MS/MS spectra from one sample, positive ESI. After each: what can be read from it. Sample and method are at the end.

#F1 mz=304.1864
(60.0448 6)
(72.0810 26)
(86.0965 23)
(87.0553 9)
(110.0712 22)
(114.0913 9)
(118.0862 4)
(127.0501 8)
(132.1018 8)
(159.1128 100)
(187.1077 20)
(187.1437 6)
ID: Likely formula C13H25N3O5 ([M+H]+, ion C13H26N3O5+). Estimated probability 0.98. Eluted at 36 s.
Peak assignments: m/z 187.1437 C9H19N2O2+; m/z 187.1077 C8H15N2O3+; m/z 159.1128 C7H15N2O2+; m/z 132.1018 C6H14NO2+; m/z 127.0501 C5H7N2O2+; m/z 118.0862 C5H12NO2+; m/z 114.0913 C6H12NO+; m/z 110.0712 C5H8N3+; m/z 87.0553 C3H7N2O+; m/z 86.0965 C5H12N+; m/z 72.0810 C4H10N+; m/z 60.0448 C2H6NO+
Chance of each structure for C13H25N3O5 [M+H]+: Ser-Val-Val, CC(C)C(NC(=O)C(NC(=O)C(N)CO)C(C)C)C(=O)O (32%); other (68%)

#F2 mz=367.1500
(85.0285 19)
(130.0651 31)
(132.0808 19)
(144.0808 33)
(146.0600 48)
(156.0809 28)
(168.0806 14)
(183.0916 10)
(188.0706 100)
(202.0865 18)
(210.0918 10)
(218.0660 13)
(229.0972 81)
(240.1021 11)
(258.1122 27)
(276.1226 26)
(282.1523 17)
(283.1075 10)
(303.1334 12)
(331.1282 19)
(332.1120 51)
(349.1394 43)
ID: Level 3: C17H22N2O7 | [M+H]+ | 1-beta-D-Glucopyranosyl-L-tryptophan or isomer | NC(Cc1cn(C2OC(CO)C(O)C(O)C2O)c2ccccc12)C(=O)O. Eluted at 36 s.
Peak assignments: m/z 332.1120 C17H18NO6+ loss of H2O + NH3; m/z 303.1334 C16H19N2O4+ loss of CH2O2 + H2O; m/z 276.1226 C15H18NO4+ loss of C2H5NO3; m/z 258.1122 C15H16NO3+; m/z 240.1021 C15H14NO2+; m/z 229.0972 C13H13N2O2+; m/z 218.0660 C8H12NO6+; m/z 210.0918 C14H12NO+; m/z 202.0865 C12H12NO2+; m/z 188.0706 C11H10NO2+; m/z 183.0916 C12H11N2+; m/z 168.0806 C12H10N+; m/z 156.0809 C11H10N+; m/z 146.0600 C9H8NO+; m/z 144.0808 C10H10N+; m/z 132.0808 C9H10N+; m/z 130.0651 C9H8N+; m/z 85.0285 C4H5O2+

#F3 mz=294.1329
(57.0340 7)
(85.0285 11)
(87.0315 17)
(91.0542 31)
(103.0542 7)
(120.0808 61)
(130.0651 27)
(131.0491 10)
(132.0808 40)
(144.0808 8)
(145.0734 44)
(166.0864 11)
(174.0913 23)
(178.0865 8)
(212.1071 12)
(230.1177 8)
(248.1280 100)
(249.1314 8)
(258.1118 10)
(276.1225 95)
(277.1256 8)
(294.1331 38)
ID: The ion is C15H20NO5+. Estimated probability 0.99. Eluted at 37 s.
Peak assignments: m/z 294.1331 precursor; m/z 276.1225 C15H18NO4+ loss of H2O; m/z 258.1118 C15H16NO3+ loss of 2 H2O; m/z 248.1280 C14H18NO3+ loss of CH2O2; m/z 230.1177 C14H16NO2+ loss of CH2O2 + H2O; m/z 212.1071 C14H14NO+ loss of CH6O4; m/z 178.0865 C10H12NO2+; m/z 174.0913 C11H12NO+; m/z 166.0864 C9H12NO2+; m/z 144.0808 C10H10N+; m/z 132.0808 C9H10N+; m/z 131.0491 C9H7O+; m/z 130.0651 C9H8N+; m/z 120.0808 C8H10N+; m/z 103.0542 C8H7+; m/z 91.0542 C7H7+; m/z 85.0285 C4H5O2+; m/z 57.0340 C3H5O+

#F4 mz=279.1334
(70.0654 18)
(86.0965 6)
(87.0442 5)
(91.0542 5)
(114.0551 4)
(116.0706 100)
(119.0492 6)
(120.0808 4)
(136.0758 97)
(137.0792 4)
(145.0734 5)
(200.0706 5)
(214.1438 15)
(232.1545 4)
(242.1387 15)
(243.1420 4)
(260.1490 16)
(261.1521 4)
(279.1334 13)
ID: Formula C14H18N2O4, ion [M+H]+. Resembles tyrosyl-proline (NC(Cc1ccc(O)cc1)C(=O)N1CCCC1C(=O)O) but not peak for peak; possibly an isomer. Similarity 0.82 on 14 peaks. Eluted at 38 s.
Peak assignments: m/z 279.1334 precursor; m/z 136.0758 C8H10NO+; m/z 120.0808 C8H10N+; m/z 119.0492 C8H7O+; m/z 116.0706 C5H10NO2+; m/z 114.0551 C5H8NO2+; m/z 91.0542 C7H7+; m/z 86.0965 C5H12N+; m/z 70.0654 C4H8N+

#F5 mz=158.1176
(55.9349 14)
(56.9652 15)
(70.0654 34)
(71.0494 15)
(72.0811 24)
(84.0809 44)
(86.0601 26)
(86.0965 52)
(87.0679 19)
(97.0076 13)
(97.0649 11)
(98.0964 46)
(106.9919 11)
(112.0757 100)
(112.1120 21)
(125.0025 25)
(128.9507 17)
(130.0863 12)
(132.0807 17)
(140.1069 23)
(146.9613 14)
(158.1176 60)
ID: Likely formula C8H15NO2 ([M+H]+, ion C8H16NO2+). Estimated probability 0.83. Eluted at 40 s.
Peak assignments: m/z 158.1176 precursor; m/z 140.1069 C8H14NO+ loss of H2O; m/z 130.0863 C6H12NO2+ loss of C2H4; m/z 112.1120 C7H14N+ loss of CH2O2; m/z 112.0757 C6H10NO+ loss of C2H6O; m/z 98.0964 C6H12N+ loss of C2H4O2; m/z 97.0649 C6H9O+ loss of C2H7NO; m/z 86.0965 C5H12N+ loss of C3H4O2; m/z 86.0601 C4H8NO+ loss of C4H8O; m/z 84.0809 C5H10N+ loss of C3H6O2; m/z 72.0811 C4H10N+ loss of C4H6O2; m/z 71.0494 C4H7O+ loss of C4H9NO; m/z 70.0654 C4H8N+ loss of C4H8O2

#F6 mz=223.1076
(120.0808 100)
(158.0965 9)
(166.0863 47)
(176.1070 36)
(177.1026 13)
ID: Tentative: Glycyl-L-phenylalanine (C11H14N2O3, [M+H]+), NCC(=O)NC(Cc1ccccc1)C(=O)O, or a close isomer. Class: Carboxylic acids and derivatives. Eluted at 40 s.
Peak assignments: m/z 177.1026 C10H13N2O+ loss of CH2O2; m/z 166.0863 C9H12NO2+ loss of C2H3NO; m/z 120.0808 C8H10N+

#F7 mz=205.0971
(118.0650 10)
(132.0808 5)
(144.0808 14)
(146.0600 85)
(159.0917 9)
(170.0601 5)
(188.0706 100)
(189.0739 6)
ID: [M+H]+ of Tryptophan (C11H12N2O2); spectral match. NC(Cc1c[nH]c2ccccc12)C(=O)O The isomer O=C(O)CNCc1c[nH]c2ccccc12 fits about as well. Class: Organoheterocyclic compounds / Indoles and derivatives. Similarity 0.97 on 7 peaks. Eluted at 42 s.
Peak assignments: m/z 188.0706 C11H10NO2+ loss of NH3; m/z 170.0601 C11H8NO+ loss of H2O + NH3; m/z 159.0917 C10H11N2+ loss of CH2O2; m/z 146.0600 C9H8NO+ loss of C2H5NO; m/z 144.0808 C10H10N+ loss of CH3NO2; m/z 132.0808 C9H10N+ loss of C2H3NO2; m/z 118.0650 C8H8N+ loss of C3H5NO2

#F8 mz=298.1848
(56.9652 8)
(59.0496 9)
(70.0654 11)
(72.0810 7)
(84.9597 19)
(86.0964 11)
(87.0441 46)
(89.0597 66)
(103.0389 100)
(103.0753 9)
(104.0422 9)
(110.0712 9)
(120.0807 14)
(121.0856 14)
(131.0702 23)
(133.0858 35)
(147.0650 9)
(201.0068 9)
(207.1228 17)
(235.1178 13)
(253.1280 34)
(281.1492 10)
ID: Likely formula C12H24O7 ([M+NH4]+, ion C12H28NO7+). Class: Carboxylic acids and derivatives. Estimated probability 0.92. Eluted at 46 s.
Peak assignments: m/z 253.1280 C10H21O7+ loss of C2H7N; m/z 235.1178 C10H19O6+ loss of C2H9NO; m/z 207.1228 C9H19O5+ loss of C3H9NO2; m/z 147.0650 C6H11O4+; m/z 131.0702 C6H11O3+; m/z 121.0856 C5H13O3+; m/z 103.0753 C5H11O2+; m/z 103.0389 C4H7O3+; m/z 89.0597 C4H9O2+; m/z 87.0441 C4H7O2+; m/z 59.0496 C3H7O+
Chance of each structure for C12H24O7 [M+NH4]+: CCOC(=O)COCCOCCOCCOCCO (48%); other (52%)

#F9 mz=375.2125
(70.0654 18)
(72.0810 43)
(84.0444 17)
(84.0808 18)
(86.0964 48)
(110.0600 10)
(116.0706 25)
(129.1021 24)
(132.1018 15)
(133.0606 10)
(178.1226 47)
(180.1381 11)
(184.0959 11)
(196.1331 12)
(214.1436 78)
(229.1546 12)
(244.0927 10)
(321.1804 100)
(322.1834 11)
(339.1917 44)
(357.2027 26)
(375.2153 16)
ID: Likely formula C17H30N2O7 ([M+H]+, ion C17H31N2O7+). Estimated probability 0.93. Eluted at 46 s.
Peak assignments: m/z 375.2153 precursor; m/z 357.2027 C17H29N2O6+ loss of H2O; m/z 339.1917 C17H27N2O5+ loss of 2 H2O; m/z 321.1804 C17H25N2O4+ loss of 3 H2O; m/z 229.1546 C11H21N2O3+; m/z 214.1436 C11H20NO3+; m/z 196.1331 C11H18NO2+; m/z 184.0959 C9H14NO3+; m/z 180.1381 C11H18NO+; m/z 178.1226 C11H16NO+; m/z 133.0606 C4H9N2O3+; m/z 132.1018 C6H14NO2+; m/z 129.1021 C6H13N2O+; m/z 116.0706 C5H10NO2+; m/z 110.0600 C6H8NO+; m/z 86.0964 C5H12N+; m/z 84.0808 C5H10N+; m/z 84.0444 C4H6NO+; m/z 72.0810 C4H10N+; m/z 70.0654 C4H8N+

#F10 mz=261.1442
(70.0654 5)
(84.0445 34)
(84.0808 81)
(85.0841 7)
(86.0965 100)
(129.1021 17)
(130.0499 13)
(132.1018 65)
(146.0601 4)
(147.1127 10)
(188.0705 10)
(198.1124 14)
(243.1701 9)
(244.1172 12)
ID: [M+H]+ of C11H20N2O5. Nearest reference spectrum gamma-Glutamylleucine, CC(C)CC(NC(=O)CCC(N)C(=O)O)C(=O)O; the fit is partial, so an isomer is as likely. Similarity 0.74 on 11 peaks. Eluted at 57 s.
Peak assignments: m/z 244.1172 C11H18NO5+ loss of NH3; m/z 198.1124 C10H16NO3+ loss of CH5NO2; m/z 132.1018 C6H14NO2+; m/z 130.0499 C5H8NO3+; m/z 86.0965 C5H12N+; m/z 84.0445 C4H6NO+

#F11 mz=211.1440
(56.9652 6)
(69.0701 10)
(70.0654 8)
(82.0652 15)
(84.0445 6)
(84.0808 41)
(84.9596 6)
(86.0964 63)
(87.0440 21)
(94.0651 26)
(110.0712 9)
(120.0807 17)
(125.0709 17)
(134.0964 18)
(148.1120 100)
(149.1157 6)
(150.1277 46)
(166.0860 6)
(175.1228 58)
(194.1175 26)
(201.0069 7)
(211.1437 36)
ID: The ion is C11H19N2O2+. Estimated probability 0.99. Eluted at 57 s.
Peak assignments: m/z 211.1437 precursor; m/z 194.1175 C11H16NO2+ loss of NH3; m/z 175.1228 C11H15N2+ loss of 2 H2O; m/z 166.0860 C9H12NO2+ loss of C2H7N; m/z 150.1277 C10H16N+ loss of CH3NO2; m/z 148.1120 C10H14N+ loss of CH5NO2; m/z 134.0964 C9H12N+ loss of C2H7NO2; m/z 125.0709 C6H9N2O+ loss of C5H10O; m/z 120.0807 C8H10N+ loss of C3H9NO2; m/z 94.0651 C6H8N+; m/z 87.0440 C4H7O2+; m/z 86.0964 C5H12N+; m/z 84.0808 C5H10N+; m/z 84.0445 C4H6NO+; m/z 82.0652 C5H8N+; m/z 70.0654 C4H8N+; m/z 69.0701 C5H9+

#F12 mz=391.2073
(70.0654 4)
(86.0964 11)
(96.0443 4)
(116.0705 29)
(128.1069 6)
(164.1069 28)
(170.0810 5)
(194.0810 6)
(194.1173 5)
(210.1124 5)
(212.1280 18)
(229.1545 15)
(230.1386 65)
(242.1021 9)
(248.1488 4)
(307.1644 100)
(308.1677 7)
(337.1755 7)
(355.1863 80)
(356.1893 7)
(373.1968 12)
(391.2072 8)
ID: Likely formula C17H30N2O8 ([M+H]+, ion C17H31N2O8+). Class: Carboxylic acids and derivatives. Estimated probability 0.99. Eluted at 57 s.
Peak assignments: m/z 391.2072 precursor; m/z 373.1968 C17H29N2O7+ loss of H2O; m/z 355.1863 C17H27N2O6+ loss of 2 H2O; m/z 337.1755 C17H25N2O5+ loss of 3 H2O; m/z 307.1644 C16H23N2O4+ loss of CH8O4; m/z 248.1488 C11H22NO5+; m/z 242.1021 C11H16NO5+; m/z 230.1386 C11H20NO4+; m/z 229.1545 C11H21N2O3+; m/z 212.1280 C11H18NO3+; m/z 210.1124 C11H16NO3+; m/z 194.1173 C11H16NO2+; m/z 194.0810 C10H12NO3+; m/z 170.0810 C8H12NO3+; m/z 164.1069 C10H14NO+; m/z 128.1069 C7H14NO+; m/z 116.0705 C5H10NO2+; m/z 96.0443 C5H6NO+; m/z 86.0964 C5H12N+; m/z 70.0654 C4H8N+
Chance of each structure for C17H30N2O8 [M+H]+: CC(C)CC(NCC(=O)C(O)C(O)C(O)CO)C(=O)N1CCCC1C(=O)O (in silico) (15%); other (85%)

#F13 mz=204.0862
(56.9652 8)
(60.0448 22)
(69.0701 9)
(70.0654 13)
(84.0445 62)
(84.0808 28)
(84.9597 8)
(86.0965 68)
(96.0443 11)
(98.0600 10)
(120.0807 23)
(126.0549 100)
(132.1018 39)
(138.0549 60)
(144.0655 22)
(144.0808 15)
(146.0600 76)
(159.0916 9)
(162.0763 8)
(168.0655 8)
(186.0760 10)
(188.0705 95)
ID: The ion is C8H14NO5+. Estimated probability 0.91. Eluted at 68 s.
Peak assignments: m/z 186.0760 C8H12NO4+ loss of H2O; m/z 168.0655 C8H10NO3+ loss of 2 H2O; m/z 162.0763 C6H12NO4+ loss of C2H2O; m/z 144.0655 C6H10NO3+ loss of C2H4O2; m/z 138.0549 C7H8NO2+ loss of CH6O3; m/z 132.1018 C6H14NO2+ loss of C2O3; m/z 126.0549 C6H8NO2+ loss of C2H6O3; m/z 98.0600 C5H8NO+; m/z 96.0443 C5H6NO+; m/z 86.0965 C5H12N+; m/z 84.0808 C5H10N+; m/z 84.0445 C4H6NO+; m/z 70.0654 C4H8N+; m/z 69.0701 C5H9+; m/z 60.0448 C2H6NO+

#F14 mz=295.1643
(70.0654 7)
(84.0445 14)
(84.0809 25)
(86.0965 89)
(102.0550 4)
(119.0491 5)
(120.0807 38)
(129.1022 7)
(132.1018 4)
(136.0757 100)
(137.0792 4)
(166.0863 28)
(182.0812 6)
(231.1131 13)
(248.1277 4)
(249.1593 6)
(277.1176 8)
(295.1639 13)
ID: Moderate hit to H-Tyr-Leu-OH, CC(C)CC(NC(=O)C(N)Cc1ccc(O)cc1)C(=O)O; C15H22N2O4 as [M+H]+. The formula is firmer than the structure. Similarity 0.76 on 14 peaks. Eluted at 69 s.
Peak assignments: m/z 295.1639 precursor; m/z 249.1593 C14H21N2O2+ loss of CH2O2; m/z 166.0863 C9H12NO2+; m/z 136.0757 C8H10NO+; m/z 132.1018 C6H14NO2+; m/z 129.1022 C6H13N2O+; m/z 120.0807 C8H10N+; m/z 119.0491 C8H7O+; m/z 86.0965 C5H12N+; m/z 84.0809 C5H10N+; m/z 84.0445 C4H6NO+; m/z 70.0654 C4H8N+

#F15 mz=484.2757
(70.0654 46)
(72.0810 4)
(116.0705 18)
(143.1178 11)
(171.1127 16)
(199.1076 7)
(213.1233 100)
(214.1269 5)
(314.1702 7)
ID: Likely formula C22H37N5O7 ([M+H]+, ion C22H38N5O7+). Class: Polypeptides. Estimated probability 1.00. Eluted at 73 s.
Peak assignments: m/z 314.1702 C14H24N3O5+; m/z 213.1233 C10H17N2O3+; m/z 199.1076 C9H15N2O3+; m/z 171.1127 C8H15N2O2+; m/z 143.1178 C7H15N2O+; m/z 116.0705 C5H10NO2+; m/z 72.0810 C4H10N+; m/z 70.0654 C4H8N+
Chance of each structure for C22H37N5O7 [M+H]+: CC(N)C(=O)NC(C(=O)NC(C(=O)N1CCCC1C(=O)N1CCCC1C(=O)O)C(C)O)C(C)C (in silico) (16%); other (84%)

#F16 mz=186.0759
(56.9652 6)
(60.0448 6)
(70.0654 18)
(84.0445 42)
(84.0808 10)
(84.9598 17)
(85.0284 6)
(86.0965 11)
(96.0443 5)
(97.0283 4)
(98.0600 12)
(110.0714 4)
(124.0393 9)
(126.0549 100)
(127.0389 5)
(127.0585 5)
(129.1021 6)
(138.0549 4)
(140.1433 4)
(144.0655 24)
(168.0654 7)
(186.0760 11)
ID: The ion is C8H12NO4+. Estimated probability 1.00. Eluted at 73 s.
Peak assignments: m/z 186.0760 precursor; m/z 168.0654 C8H10NO3+ loss of H2O; m/z 144.0655 C6H10NO3+ loss of C2H2O; m/z 138.0549 C7H8NO2+ loss of CH4O2; m/z 127.0389 C6H7O3+ loss of C2H5NO; m/z 126.0549 C6H8NO2+ loss of C2H4O2; m/z 124.0393 C6H6NO2+ loss of C2H6O2; m/z 98.0600 C5H8NO+ loss of C3H4O3; m/z 97.0283 C5H5O2+ loss of C3H7NO2; m/z 96.0443 C5H6NO+ loss of C3H6O3; m/z 86.0965 C5H12N+ loss of C3O4; m/z 85.0284 C4H5O2+; m/z 84.0808 C5H10N+; m/z 84.0445 C4H6NO+; m/z 70.0654 C4H8N+; m/z 60.0448 C2H6NO+
Chance of each structure: CC(=O)NC1C2OCC(O2)C(O)C1O as [M+H-H2O]+ (6%); N-acetylglucosamine, CC(=O)NC1C(O)OC(CO)C(O)C1O as [M+H-2H2O]+ (5%); CC(=O)NC1=CC(O)C(CO)OC1O as [M+H-H2O]+ (3%); other (86%)

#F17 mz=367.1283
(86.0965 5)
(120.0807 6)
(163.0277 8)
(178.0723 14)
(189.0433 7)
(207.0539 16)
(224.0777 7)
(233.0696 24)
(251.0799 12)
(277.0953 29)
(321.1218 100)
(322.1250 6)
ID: Unassigned. Eluted at 74 s.

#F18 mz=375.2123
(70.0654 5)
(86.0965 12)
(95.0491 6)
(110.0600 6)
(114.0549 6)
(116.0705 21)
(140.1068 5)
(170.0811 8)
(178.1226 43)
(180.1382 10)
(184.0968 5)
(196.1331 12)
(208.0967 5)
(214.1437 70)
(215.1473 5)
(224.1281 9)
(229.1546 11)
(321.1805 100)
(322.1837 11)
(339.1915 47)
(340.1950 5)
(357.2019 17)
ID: Likely formula C17H30N2O7 ([M+H]+, ion C17H31N2O7+). Class: Carboxylic acids and derivatives. Estimated probability 0.96. Eluted at 77 s.
Peak assignments: m/z 357.2019 C17H29N2O6+ loss of H2O; m/z 339.1915 C17H27N2O5+ loss of 2 H2O; m/z 321.1805 C17H25N2O4+ loss of 3 H2O; m/z 229.1546 C11H21N2O3+; m/z 224.1281 C12H18NO3+; m/z 214.1437 C11H20NO3+; m/z 196.1331 C11H18NO2+; m/z 184.0968 C9H14NO3+; m/z 180.1382 C11H18NO+; m/z 178.1226 C11H16NO+; m/z 170.0811 C8H12NO3+; m/z 140.1068 C8H14NO+; m/z 116.0705 C5H10NO2+; m/z 114.0549 C5H8NO2+; m/z 110.0600 C6H8NO+; m/z 95.0491 C6H7O+; m/z 86.0965 C5H12N+; m/z 70.0654 C4H8N+

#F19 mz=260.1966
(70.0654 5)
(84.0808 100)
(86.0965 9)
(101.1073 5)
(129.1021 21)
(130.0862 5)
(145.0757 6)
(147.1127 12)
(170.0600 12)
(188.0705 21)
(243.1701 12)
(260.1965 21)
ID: [M+H]+ of C12H25N3O3. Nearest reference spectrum H-Lys-Leu-OH, CC(C)CC(NC(=O)C(N)CCCCN)C(=O)O; the fit is partial, so an isomer is as likely. The spectrum does not separate it from Lysyl-Isoleucine (CCC(C)C(NC(=O)C(N)CCCCN)C(=O)O). Belongs to Carboxylic acids and derivatives. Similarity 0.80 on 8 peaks. Eluted at 79 s.
Peak assignments: m/z 260.1965 precursor; m/z 243.1701 C12H23N2O3+ loss of NH3; m/z 147.1127 C6H15N2O2+; m/z 130.0862 C6H12NO2+; m/z 129.1021 C6H13N2O+; m/z 101.1073 C5H13N2+; m/z 86.0965 C5H12N+; m/z 84.0808 C5H10N+

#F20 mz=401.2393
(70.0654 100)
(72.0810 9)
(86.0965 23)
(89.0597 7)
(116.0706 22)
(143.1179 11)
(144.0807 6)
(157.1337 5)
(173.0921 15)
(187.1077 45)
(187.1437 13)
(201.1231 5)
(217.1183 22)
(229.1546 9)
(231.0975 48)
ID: Likely formula C18H32N4O6 ([M+H]+, ion C18H33N4O6+). Estimated probability 0.97. Eluted at 82 s.
Peak assignments: m/z 231.0975 C9H15N2O5+; m/z 229.1546 C11H21N2O3+; m/z 217.1183 C9H17N2O4+; m/z 201.1231 C9H17N2O3+; m/z 187.1437 C9H19N2O2+; m/z 187.1077 C8H15N2O3+; m/z 173.0921 C7H13N2O3+; m/z 157.1337 C8H17N2O+; m/z 144.0807 C10H10N+; m/z 143.1179 C7H15N2O+; m/z 116.0706 C5H10NO2+; m/z 89.0597 C4H9O2+; m/z 86.0965 C5H12N+; m/z 72.0810 C4H10N+; m/z 70.0654 C4H8N+

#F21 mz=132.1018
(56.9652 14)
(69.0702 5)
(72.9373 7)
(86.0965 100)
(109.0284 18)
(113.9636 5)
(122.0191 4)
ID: The ion is C6H14NO2+. Class: Carboxylic acids and derivatives. Possibly formed in the source. Estimated probability 1.00. Eluted at 83 s.
Peak assignments: m/z 86.0965 C5H12N+ loss of CH2O2; m/z 69.0702 C5H9+ loss of CH5NO2

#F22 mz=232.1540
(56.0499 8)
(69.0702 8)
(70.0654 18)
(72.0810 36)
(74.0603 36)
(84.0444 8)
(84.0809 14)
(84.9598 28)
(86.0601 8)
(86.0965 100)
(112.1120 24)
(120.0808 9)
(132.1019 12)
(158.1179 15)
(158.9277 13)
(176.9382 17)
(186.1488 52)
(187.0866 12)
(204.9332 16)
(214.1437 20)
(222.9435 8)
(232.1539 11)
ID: The ion is C11H22NO4+. Class: Carboxylic acids and derivatives. Estimated probability 1.00. Eluted at 86 s.
Peak assignments: m/z 232.1539 precursor; m/z 214.1437 C11H20NO3+ loss of H2O; m/z 186.1488 C10H20NO2+ loss of CH2O2; m/z 158.1179 C8H16NO2+ loss of C3H6O2; m/z 132.1019 C6H14NO2+; m/z 120.0808 C8H10N+; m/z 112.1120 C7H14N+; m/z 86.0965 C5H12N+; m/z 86.0601 C4H8NO+; m/z 84.0809 C5H10N+; m/z 84.0444 C4H6NO+; m/z 74.0603 C3H8NO+; m/z 72.0810 C4H10N+; m/z 70.0654 C4H8N+; m/z 69.0702 C5H9+; m/z 56.0499 C3H6N+

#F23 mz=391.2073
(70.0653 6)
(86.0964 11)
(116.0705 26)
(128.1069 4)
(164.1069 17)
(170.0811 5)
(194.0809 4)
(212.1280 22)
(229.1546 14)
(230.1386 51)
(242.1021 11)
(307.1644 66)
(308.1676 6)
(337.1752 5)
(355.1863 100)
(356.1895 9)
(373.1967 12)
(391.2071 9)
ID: Likely formula C17H30N2O8 ([M+H]+, ion C17H31N2O8+). Class: Carboxylic acids and derivatives. Estimated probability 0.98. Eluted at 88 s.
Peak assignments: m/z 391.2071 precursor; m/z 373.1967 C17H29N2O7+ loss of H2O; m/z 355.1863 C17H27N2O6+ loss of 2 H2O; m/z 337.1752 C17H25N2O5+ loss of 3 H2O; m/z 307.1644 C16H23N2O4+ loss of CH8O4; m/z 242.1021 C11H16NO5+; m/z 230.1386 C11H20NO4+; m/z 229.1546 C11H21N2O3+; m/z 212.1280 C11H18NO3+; m/z 194.0809 C10H12NO3+; m/z 170.0811 C8H12NO3+; m/z 164.1069 C10H14NO+; m/z 128.1069 C7H14NO+; m/z 116.0705 C5H10NO2+; m/z 86.0964 C5H12N+; m/z 70.0653 C4H8N+
Chance of each structure for C17H30N2O8 [M+H]+: CC(C)CC(NCC(=O)C(O)C(O)C(O)CO)C(=O)N1CCCC1C(=O)O (in silico) (15%); other (85%)

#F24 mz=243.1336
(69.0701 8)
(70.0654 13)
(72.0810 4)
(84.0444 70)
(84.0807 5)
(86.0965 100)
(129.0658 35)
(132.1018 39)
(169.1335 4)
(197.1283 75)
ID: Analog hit: Pyroglutamylvaline | CC(C)C(NC(=O)C1CCC(=O)N1)C(=O)O | [M+H]+ | delta +14.0157 | +CH2. Likely C11H18N2O4, observed as [M+H]+. Most simply one more CH2 (methylated form or homolog), position undetermined. The formula is firmer than the structure. Eluted at 91 s.
Peak assignments: m/z 197.1283 C10H17N2O2+ loss of CH2O2; m/z 169.1335 C9H17N2O+ loss of C2H2O3; m/z 132.1018 C6H14NO2+; m/z 129.0658 C5H9N2O2+; m/z 86.0965 C5H12N+; m/z 84.0807 C5H10N+; m/z 84.0444 C4H6NO+; m/z 72.0810 C4H10N+; m/z 70.0654 C4H8N+; m/z 69.0701 C5H9+

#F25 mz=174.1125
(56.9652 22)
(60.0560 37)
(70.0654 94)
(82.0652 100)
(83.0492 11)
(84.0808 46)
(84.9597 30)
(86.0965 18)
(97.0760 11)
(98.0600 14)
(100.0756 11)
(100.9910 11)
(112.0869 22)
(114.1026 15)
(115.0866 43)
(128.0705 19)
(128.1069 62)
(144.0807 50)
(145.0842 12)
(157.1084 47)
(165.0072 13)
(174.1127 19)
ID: Likely formula C8H15NO3 ([M+H]+, ion C8H16NO3+). Estimated probability 0.93. Eluted at 96 s.
Peak assignments: m/z 174.1127 precursor; m/z 128.1069 C7H14NO+ loss of CH2O2; m/z 128.0705 C6H10NO2+ loss of C2H6O; m/z 100.0756 C5H10NO+ loss of C3H6O2; m/z 98.0600 C5H8NO+ loss of C3H8O2; m/z 86.0965 C5H12N+ loss of C3H4O3; m/z 84.0808 C5H10N+ loss of C3H6O3; m/z 83.0492 C5H7O+ loss of C3H9NO2; m/z 82.0652 C5H8N+ loss of C3H8O3; m/z 70.0654 C4H8N+

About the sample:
Sample origin: Homo sapiens
MS platform: Q Exactive
Study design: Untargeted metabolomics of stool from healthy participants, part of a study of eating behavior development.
Sample: extract: ethanol-water (9:1); clinical group: healthy; method: C18 RP-UHPLC, Q Exactive, positive mode; material: stool
Dataset: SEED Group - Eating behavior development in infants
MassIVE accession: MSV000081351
